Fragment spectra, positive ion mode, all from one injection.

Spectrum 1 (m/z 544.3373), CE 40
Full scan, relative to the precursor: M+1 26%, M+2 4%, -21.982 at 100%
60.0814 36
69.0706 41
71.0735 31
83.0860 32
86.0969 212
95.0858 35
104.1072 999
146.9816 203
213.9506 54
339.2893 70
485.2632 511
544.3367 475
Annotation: Peaks explained: 146.9816 C2H5NaO4P+, 104.1072 C5H14NO+, 86.0969 C5H12N+. C26H52NO7P, seen as [M+Na]+: LPC 18:1. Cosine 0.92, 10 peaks. Elutes at 585 s.

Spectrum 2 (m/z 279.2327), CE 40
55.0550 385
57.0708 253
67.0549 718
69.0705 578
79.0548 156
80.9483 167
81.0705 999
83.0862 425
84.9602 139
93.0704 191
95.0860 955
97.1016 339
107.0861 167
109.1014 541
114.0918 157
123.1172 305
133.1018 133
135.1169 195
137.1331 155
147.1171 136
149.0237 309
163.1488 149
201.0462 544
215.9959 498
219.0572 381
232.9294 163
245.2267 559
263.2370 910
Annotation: Ion formula C18H31O2+; adduct and structure open. Elutes at 585 s.

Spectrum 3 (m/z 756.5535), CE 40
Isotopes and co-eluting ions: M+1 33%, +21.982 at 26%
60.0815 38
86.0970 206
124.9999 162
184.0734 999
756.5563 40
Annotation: Fragments are those of a phosphatidylcholine. Mass fits PC 34:3, C42H78NO8P, as [M+H]+. Only the total of carbons and double bonds is known. Elutes at 585 s.

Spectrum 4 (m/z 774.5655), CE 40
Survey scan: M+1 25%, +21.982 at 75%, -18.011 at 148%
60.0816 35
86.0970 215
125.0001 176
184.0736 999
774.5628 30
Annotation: Ion formula C42H81NO9P+; adduct and structure open. Likely class: Glycerophospholipids. Elutes at 586 s.

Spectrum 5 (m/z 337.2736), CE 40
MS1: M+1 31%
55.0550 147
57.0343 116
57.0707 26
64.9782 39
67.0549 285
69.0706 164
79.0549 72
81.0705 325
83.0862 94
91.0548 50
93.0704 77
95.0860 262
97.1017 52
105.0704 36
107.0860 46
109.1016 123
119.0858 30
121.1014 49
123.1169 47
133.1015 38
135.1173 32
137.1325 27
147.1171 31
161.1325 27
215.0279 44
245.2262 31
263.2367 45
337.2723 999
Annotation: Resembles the [M+H-H2O]+ spectrum of MG 18:1 (m/z 339.2894); the precursor differs by -H2. 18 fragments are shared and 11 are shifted. That gives C21H37O3+. Treat the relationship as a lead only. Elutes at 587 s.

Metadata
Species: Triticum aestivum
Instrument: Thermo Q Exactive HF-X Orbitrap
Sample: strain: Zhoumai 22; method: positive polarity, C18; material: grain; extract: 80% methanol; sample source: wheat grains; cultivar: ZM22
Project: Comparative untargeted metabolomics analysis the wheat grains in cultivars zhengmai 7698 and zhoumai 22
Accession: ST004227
